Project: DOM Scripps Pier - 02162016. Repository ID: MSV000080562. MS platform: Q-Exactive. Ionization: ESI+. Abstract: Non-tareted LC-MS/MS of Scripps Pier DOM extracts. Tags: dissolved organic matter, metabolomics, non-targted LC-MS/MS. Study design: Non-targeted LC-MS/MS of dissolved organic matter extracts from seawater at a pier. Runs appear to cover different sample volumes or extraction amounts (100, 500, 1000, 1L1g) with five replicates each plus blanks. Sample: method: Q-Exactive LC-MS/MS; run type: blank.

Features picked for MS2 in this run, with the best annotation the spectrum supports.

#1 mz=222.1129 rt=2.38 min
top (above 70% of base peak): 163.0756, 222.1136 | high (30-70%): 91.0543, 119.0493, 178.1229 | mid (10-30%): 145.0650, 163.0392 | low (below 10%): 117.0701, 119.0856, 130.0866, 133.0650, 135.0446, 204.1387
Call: The ion is C12H16NO3+.
Peaks:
  91.0543 C7H7+ (loss of C5H9NO3)
  117.0701 C9H9+ (loss of C3H7NO3)
  119.0493 C8H7O+ (loss of C4H9NO2)
  119.0856 C9H11+ (loss of C3H5NO3)
  130.0866 C6H12NO2+ (loss of C6H4O)
  133.0650 C9H9O+ (loss of C3H7NO2)
  135.0446 C8H7O2+ (loss of C4H9NO)
  145.0650 C10H9O+ (loss of C2H7NO2)
  163.0392 C9H7O3+ (loss of C3H9N)
  163.0756 C10H11O2+ (loss of C2H5NO)
  178.1229 C11H16NO+ (loss of CO2)
  222.1136 C12H16NO3+ precursor

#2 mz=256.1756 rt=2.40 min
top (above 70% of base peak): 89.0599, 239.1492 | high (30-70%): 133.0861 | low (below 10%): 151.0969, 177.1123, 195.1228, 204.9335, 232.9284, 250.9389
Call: pentaethylene glycol, OCCOCCOCCOCCOCCO; C10H22O6, [M+NH4]+. No standard was run.
Possible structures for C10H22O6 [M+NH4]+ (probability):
  pentaethylene glycol, OCCOCCOCCOCCOCCO 0.91
  other 0.09
Peaks:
  89.0599 C4H9O2+ (loss of C6H17NO4)
  133.0861 C6H13O3+ (loss of C4H13NO3)
  151.0969 C6H15O4+ (loss of C4H11NO2)
  177.1123 C8H17O4+ (loss of C2H9NO2)
  195.1228 C8H19O5+ (loss of C2H7NO)
  239.1492 C10H23O6+ (loss of NH3)

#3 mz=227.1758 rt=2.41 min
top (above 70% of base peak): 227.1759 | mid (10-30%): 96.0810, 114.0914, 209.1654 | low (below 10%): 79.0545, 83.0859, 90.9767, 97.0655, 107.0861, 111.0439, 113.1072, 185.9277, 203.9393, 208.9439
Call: The ion is C12H23N2O2+.
Peaks:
  79.0545 C6H7+ (loss of C6H16N2O2)
  83.0859 C6H11+ (loss of C6H12N2O2)
  96.0810 C6H10N+ (loss of C6H13NO2)
  97.0655 C6H9O+ (loss of C6H14N2O)
  107.0861 C8H11+ (loss of C4H12N2O2)
  113.1072 C6H13N2+ (loss of C6H10O2)
  114.0914 C6H12NO+ (loss of C6H11NO)
  209.1654 C12H21N2O+ (loss of H2O)
  227.1759 C12H23N2O2+ precursor

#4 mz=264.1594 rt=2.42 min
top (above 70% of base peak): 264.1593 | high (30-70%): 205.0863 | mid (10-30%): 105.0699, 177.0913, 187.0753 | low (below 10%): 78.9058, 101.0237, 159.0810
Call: The ion is C15H22NO3+.
Peaks:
  101.0237 C4H5O3+ (loss of C11H17N)
  105.0699 C8H9+ (loss of C7H13NO3)
  159.0810 C11H11O+ (loss of C4H11NO2)
  177.0913 C11H13O2+ (loss of C4H9NO)
  187.0753 C12H11O2+ (loss of C3H11NO)
  205.0863 C12H13O3+ (loss of C3H9N)
  264.1593 C15H22NO3+ precursor

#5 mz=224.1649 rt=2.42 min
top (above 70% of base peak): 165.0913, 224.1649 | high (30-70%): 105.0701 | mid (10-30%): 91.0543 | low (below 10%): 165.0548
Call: The ion is C13H22NO2+.
Peaks:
  91.0543 C7H7+ (loss of C6H15NO2)
  105.0701 C8H9+ (loss of C5H13NO2)
  165.0913 C10H13O2+ (loss of C3H9N)
  224.1649 C13H22NO2+ precursor

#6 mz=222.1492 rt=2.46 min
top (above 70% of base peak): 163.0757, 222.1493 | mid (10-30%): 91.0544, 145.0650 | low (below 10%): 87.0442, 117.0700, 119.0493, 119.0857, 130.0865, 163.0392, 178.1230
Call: The ion is C13H20NO2+.
Peaks:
  91.0544 C7H7+ (loss of C6H13NO2)
  117.0700 C9H9+ (loss of C4H11NO2)
  119.0493 C8H7O+ (loss of C5H13NO)
  119.0857 C9H11+ (loss of C4H9NO2)
  130.0865 C6H12NO2+ (loss of C7H8)
  145.0650 C10H9O+ (loss of C3H11NO)
  163.0757 C10H11O2+ (loss of C3H9N)
  178.1230 C11H16NO+ (loss of C2H4O)
  222.1493 C13H20NO2+ precursor

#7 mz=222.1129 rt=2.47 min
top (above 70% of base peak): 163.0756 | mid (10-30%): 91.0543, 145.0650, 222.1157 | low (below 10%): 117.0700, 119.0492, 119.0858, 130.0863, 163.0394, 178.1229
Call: The ion is C12H16NO3+.
Peaks:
  91.0543 C7H7+ (loss of C5H9NO3)
  117.0700 C9H9+ (loss of C3H7NO3)
  119.0492 C8H7O+ (loss of C4H9NO2)
  119.0858 C9H11+ (loss of C3H5NO3)
  145.0650 C10H9O+ (loss of C2H7NO2)
  163.0394 C9H7O3+ (loss of C3H9N)
  163.0756 C10H11O2+ (loss of C2H5NO)
  178.1229 C11H16NO+ (loss of CO2)

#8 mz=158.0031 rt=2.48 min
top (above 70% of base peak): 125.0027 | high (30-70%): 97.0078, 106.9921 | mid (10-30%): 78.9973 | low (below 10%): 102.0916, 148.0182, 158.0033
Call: Unassigned.

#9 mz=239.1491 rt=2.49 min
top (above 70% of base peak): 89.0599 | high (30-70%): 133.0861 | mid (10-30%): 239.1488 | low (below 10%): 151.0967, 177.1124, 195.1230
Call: The ion is C10H23O6+. Class: Organooxygen compounds. Possibly formed in the source.
Peaks:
  89.0599 C4H9O2+ (loss of C6H14O4)
  133.0861 C6H13O3+ (loss of C4H10O3)
  177.1124 C8H17O4+ (loss of C2H6O2)
  239.1488 C10H23O6+ precursor

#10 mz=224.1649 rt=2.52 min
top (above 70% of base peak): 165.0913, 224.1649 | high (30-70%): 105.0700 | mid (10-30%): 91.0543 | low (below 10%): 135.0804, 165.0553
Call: The ion is C13H22NO2+.
Peaks:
  91.0543 C7H7+ (loss of C6H15NO2)
  105.0700 C8H9+ (loss of C5H13NO2)
  165.0913 C10H13O2+ (loss of C3H9N)
  224.1649 C13H22NO2+ precursor

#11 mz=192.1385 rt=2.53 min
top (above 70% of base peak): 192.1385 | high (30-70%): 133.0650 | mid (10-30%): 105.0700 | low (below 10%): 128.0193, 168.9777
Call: The ion is C12H18NO+.
Possible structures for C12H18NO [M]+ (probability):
  trimethyl-[2-(4-methylphenyl)-2-oxoethyl]azanium, Cc1ccc(C(=O)C[N+](C)(C)C)cc1 0.32
  other 0.68
Peaks:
  105.0700 C8H9+ (loss of C4H9NO)
  133.0650 C9H9O+ (loss of C3H9N)
  192.1385 C12H18NO+ precursor

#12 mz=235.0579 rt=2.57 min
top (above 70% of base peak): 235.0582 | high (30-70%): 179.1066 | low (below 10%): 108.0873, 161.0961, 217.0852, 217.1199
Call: Not annotated.

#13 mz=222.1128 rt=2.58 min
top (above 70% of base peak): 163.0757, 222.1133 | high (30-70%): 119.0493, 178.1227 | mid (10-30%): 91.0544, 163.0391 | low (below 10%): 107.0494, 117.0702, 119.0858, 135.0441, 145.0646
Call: The ion is C12H16NO3+.
Peaks:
  91.0544 C7H7+ (loss of C5H9NO3)
  107.0494 C7H7O+ (loss of C5H9NO2)
  117.0702 C9H9+ (loss of C3H7NO3)
  119.0493 C8H7O+ (loss of C4H9NO2)
  119.0858 C9H11+ (loss of C3H5NO3)
  135.0441 C8H7O2+ (loss of C4H9NO)
  145.0646 C10H9O+ (loss of C2H7NO2)
  163.0391 C9H7O3+ (loss of C3H9N)
  163.0757 C10H11O2+ (loss of C2H5NO)
  178.1227 C11H16NO+ (loss of CO2)
  222.1133 C12H16NO3+ precursor

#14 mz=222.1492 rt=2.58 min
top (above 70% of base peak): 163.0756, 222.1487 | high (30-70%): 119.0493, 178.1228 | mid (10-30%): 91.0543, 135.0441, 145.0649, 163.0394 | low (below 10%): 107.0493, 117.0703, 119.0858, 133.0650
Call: The ion is C13H20NO2+.
Peaks:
  91.0543 C7H7+ (loss of C6H13NO2)
  107.0493 C7H7O+ (loss of C6H13NO)
  119.0493 C8H7O+ (loss of C5H13NO)
  119.0858 C9H11+ (loss of C4H9NO2)
  135.0441 C8H7O2+ (loss of C5H13N)
  145.0649 C10H9O+ (loss of C3H11NO)
  163.0756 C10H11O2+ (loss of C3H9N)
  178.1228 C11H16NO+ (loss of C2H4O)
  222.1487 C13H20NO2+ precursor

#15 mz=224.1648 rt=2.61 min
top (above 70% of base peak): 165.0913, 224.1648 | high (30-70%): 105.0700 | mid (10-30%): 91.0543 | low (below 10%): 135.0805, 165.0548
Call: The ion is C13H22NO2+.
Peaks:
  91.0543 C7H7+ (loss of C6H15NO2)
  105.0700 C8H9+ (loss of C5H13NO2)
  165.0913 C10H13O2+ (loss of C3H9N)
  224.1648 C13H22NO2+ precursor

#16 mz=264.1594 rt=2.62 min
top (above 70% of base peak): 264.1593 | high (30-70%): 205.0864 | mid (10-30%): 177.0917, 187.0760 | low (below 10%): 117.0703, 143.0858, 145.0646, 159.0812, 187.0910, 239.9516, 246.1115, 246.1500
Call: The ion is C15H22NO3+.
Peaks:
  143.0858 C11H11+ (loss of C4H11NO3)
  177.0917 C11H13O2+ (loss of C4H9NO)
  187.0760 C12H11O2+ (loss of C3H11NO)
  205.0864 C12H13O3+ (loss of C3H9N)
  264.1593 C15H22NO3+ precursor

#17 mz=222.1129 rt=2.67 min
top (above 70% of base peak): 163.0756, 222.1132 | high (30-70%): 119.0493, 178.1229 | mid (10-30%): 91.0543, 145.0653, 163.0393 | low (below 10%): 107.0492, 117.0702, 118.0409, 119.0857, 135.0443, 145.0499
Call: The ion is C12H16NO3+.
Peaks:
  91.0543 C7H7+ (loss of C5H9NO3)
  117.0702 C9H9+ (loss of C3H7NO3)
  119.0493 C8H7O+ (loss of C4H9NO2)
  119.0857 C9H11+ (loss of C3H5NO3)
  135.0443 C8H7O2+ (loss of C4H9NO)
  145.0653 C10H9O+ (loss of C2H7NO2)
  163.0393 C9H7O3+ (loss of C3H9N)
  163.0756 C10H11O2+ (loss of C2H5NO)
  178.1229 C11H16NO+ (loss of CO2)
  222.1132 C12H16NO3+ precursor

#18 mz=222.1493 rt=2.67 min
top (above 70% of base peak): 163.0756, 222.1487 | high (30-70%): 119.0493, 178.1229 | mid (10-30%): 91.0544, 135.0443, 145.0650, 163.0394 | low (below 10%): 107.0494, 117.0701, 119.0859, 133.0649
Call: The ion is C13H20NO2+.
Peaks:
  91.0544 C7H7+ (loss of C6H13NO2)
  119.0493 C8H7O+ (loss of C5H13NO)
  119.0859 C9H11+ (loss of C4H9NO2)
  135.0443 C8H7O2+ (loss of C5H13N)
  145.0650 C10H9O+ (loss of C3H11NO)
  163.0756 C10H11O2+ (loss of C3H9N)
  178.1229 C11H16NO+ (loss of C2H4O)
  222.1487 C13H20NO2+ precursor

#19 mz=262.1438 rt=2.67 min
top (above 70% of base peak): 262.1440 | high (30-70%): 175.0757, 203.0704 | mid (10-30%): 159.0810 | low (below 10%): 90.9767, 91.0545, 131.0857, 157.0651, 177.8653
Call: The ion is C15H20NO3+.
Peaks:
  131.0857 C10H11+ (loss of C5H9NO3)
  159.0810 C11H11O+ (loss of C4H9NO2)
  175.0757 C11H11O2+ (loss of C4H9NO)
  203.0704 C12H11O3+ (loss of C3H9N)
  262.1440 C15H20NO3+ precursor

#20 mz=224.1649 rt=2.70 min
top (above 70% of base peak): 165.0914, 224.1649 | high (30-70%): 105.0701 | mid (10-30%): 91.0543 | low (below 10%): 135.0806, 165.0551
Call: The ion is C13H22NO2+.
Peaks:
  91.0543 C7H7+ (loss of C6H15NO2)
  105.0701 C8H9+ (loss of C5H13NO2)
  165.0914 C10H13O2+ (loss of C3H9N)
  224.1649 C13H22NO2+ precursor

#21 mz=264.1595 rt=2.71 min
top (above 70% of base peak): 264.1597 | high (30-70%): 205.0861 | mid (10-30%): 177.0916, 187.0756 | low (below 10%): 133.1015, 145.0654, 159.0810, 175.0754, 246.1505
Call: The ion is C15H22NO3+.
Peaks:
  133.1015 C10H13+ (loss of C5H9NO3)
  145.0654 C10H9O+ (loss of C5H13NO2)
  177.0916 C11H13O2+ (loss of C4H9NO)
  187.0756 C12H11O2+ (loss of C3H11NO)
  205.0861 C12H13O3+ (loss of C3H9N)
  264.1597 C15H22NO3+ precursor

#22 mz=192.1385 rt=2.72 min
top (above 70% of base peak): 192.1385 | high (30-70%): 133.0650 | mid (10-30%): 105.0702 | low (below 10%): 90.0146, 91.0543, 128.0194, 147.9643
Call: The ion is C12H18NO+.
Peaks:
  105.0702 C8H9+ (loss of C4H9NO)
  133.0650 C9H9O+ (loss of C3H9N)
  192.1385 C12H18NO+ precursor

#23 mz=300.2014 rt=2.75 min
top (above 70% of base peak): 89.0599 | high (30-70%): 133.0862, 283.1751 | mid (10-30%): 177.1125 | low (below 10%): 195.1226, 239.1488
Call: Hexaethylene glycol, OCCOCCOCCOCCOCCOCCO; C12H26O7, [M+NH4]+. No standard was run. Class: Organooxygen compounds.
Possible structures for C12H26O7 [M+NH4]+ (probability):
  Hexaethylene glycol, OCCOCCOCCOCCOCCOCCO 0.95
  other 0.05
Peaks:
  89.0599 C4H9O2+
  133.0862 C6H13O3+ (loss of C6H17NO4)
  283.1751 C12H27O7+ (loss of NH3)

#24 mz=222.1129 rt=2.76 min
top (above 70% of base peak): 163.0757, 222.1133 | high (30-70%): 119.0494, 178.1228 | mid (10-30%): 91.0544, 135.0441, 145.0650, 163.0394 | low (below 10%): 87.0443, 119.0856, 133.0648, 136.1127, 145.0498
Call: The ion is C12H16NO3+.
Peaks:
  91.0544 C7H7+ (loss of C5H9NO3)
  119.0494 C8H7O+ (loss of C4H9NO2)
  119.0856 C9H11+ (loss of C3H5NO3)
  133.0648 C9H9O+ (loss of C3H7NO2)
  135.0441 C8H7O2+ (loss of C4H9NO)
  145.0650 C10H9O+ (loss of C2H7NO2)
  163.0394 C9H7O3+ (loss of C3H9N)
  163.0757 C10H11O2+ (loss of C2H5NO)
  178.1228 C11H16NO+ (loss of CO2)
  222.1133 C12H16NO3+ precursor

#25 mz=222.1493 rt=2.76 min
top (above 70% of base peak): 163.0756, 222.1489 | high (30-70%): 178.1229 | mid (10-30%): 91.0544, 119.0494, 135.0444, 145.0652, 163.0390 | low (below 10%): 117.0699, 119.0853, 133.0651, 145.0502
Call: The ion is C13H20NO2+.
Peaks:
  91.0544 C7H7+ (loss of C6H13NO2)
  119.0494 C8H7O+ (loss of C5H13NO)
  119.0853 C9H11+ (loss of C4H9NO2)
  135.0444 C8H7O2+ (loss of C5H13N)
  145.0652 C10H9O+ (loss of C3H11NO)
  163.0756 C10H11O2+ (loss of C3H9N)
  178.1229 C11H16NO+ (loss of C2H4O)
  222.1489 C13H20NO2+ precursor

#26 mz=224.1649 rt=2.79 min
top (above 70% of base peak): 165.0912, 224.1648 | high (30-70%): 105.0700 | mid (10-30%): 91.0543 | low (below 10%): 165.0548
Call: The ion is C13H22NO2+.
Peaks:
  91.0543 C7H7+ (loss of C6H15NO2)
  105.0700 C8H9+ (loss of C5H13NO2)
  165.0912 C10H13O2+ (loss of C3H9N)
  224.1648 C13H22NO2+ precursor

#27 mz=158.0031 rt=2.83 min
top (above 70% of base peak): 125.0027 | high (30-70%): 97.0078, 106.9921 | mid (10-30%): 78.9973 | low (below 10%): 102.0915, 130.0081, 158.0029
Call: Unknown.

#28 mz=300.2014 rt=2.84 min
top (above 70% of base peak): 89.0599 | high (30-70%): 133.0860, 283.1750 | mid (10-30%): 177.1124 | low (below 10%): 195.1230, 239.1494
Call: Hexaethylene glycol, OCCOCCOCCOCCOCCOCCO; C12H26O7, [M+NH4]+. No standard was run. Class: Organooxygen compounds.
Possible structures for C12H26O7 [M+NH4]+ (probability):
  Hexaethylene glycol, OCCOCCOCCOCCOCCOCCO 0.95
  other 0.05
Peaks:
  89.0599 C4H9O2+
  133.0860 C6H13O3+ (loss of C6H17NO4)
  195.1230 C8H19O5+ (loss of C4H11NO2)
  239.1494 C10H23O6+ (loss of C2H7NO)
  283.1750 C12H27O7+ (loss of NH3)

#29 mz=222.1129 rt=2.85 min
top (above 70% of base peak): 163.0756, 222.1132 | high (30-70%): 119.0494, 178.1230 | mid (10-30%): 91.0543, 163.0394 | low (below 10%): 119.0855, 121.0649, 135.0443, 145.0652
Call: The ion is C12H16NO3+.
Peaks:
  91.0543 C7H7+ (loss of C5H9NO3)
  119.0494 C8H7O+ (loss of C4H9NO2)
  135.0443 C8H7O2+ (loss of C4H9NO)
  145.0652 C10H9O+ (loss of C2H7NO2)
  163.0394 C9H7O3+ (loss of C3H9N)
  163.0756 C10H11O2+ (loss of C2H5NO)
  178.1230 C11H16NO+ (loss of CO2)
  222.1132 C12H16NO3+ precursor

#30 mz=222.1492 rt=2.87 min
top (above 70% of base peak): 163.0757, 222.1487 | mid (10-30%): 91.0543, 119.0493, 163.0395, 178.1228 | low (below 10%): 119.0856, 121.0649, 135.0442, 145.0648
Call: The ion is C13H20NO2+.
Peaks:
  91.0543 C7H7+ (loss of C6H13NO2)
  119.0493 C8H7O+ (loss of C5H13NO)
  119.0856 C9H11+ (loss of C4H9NO2)
  135.0442 C8H7O2+ (loss of C5H13N)
  145.0648 C10H9O+ (loss of C3H11NO)
  163.0757 C10H11O2+ (loss of C3H9N)
  178.1228 C11H16NO+ (loss of C2H4O)
  222.1487 C13H20NO2+ precursor

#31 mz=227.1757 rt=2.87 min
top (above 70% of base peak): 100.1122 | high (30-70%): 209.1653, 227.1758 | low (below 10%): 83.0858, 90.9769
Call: The ion is C12H23N2O2+.
Peaks:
  83.0858 C6H11+ (loss of C6H12N2O2)
  100.1122 C6H14N+ (loss of C6H9NO2)
  209.1653 C12H21N2O+ (loss of H2O)
  227.1758 C12H23N2O2+ precursor

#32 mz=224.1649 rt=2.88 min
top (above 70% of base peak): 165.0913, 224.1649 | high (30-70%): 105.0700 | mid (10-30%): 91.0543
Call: The ion is C13H22NO2+.
Peaks:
  91.0543 C7H7+ (loss of C6H15NO2)
  105.0700 C8H9+ (loss of C5H13NO2)
  165.0913 C10H13O2+ (loss of C3H9N)
  224.1649 C13H22NO2+ precursor

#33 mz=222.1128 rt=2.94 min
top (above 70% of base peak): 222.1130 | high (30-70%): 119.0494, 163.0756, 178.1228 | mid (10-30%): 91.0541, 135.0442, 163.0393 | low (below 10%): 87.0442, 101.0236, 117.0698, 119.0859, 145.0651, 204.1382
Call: The ion is C12H16NO3+.
Peaks:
  87.0442 C4H7O2+ (loss of C8H9NO)
  91.0541 C7H7+ (loss of C5H9NO3)
  101.0236 C4H5O3+ (loss of C8H11N)
  119.0494 C8H7O+ (loss of C4H9NO2)
  119.0859 C9H11+ (loss of C3H5NO3)
  135.0442 C8H7O2+ (loss of C4H9NO)
  145.0651 C10H9O+ (loss of C2H7NO2)
  163.0393 C9H7O3+ (loss of C3H9N)
  163.0756 C10H11O2+ (loss of C2H5NO)
  178.1228 C11H16NO+ (loss of CO2)
  222.1130 C12H16NO3+ precursor
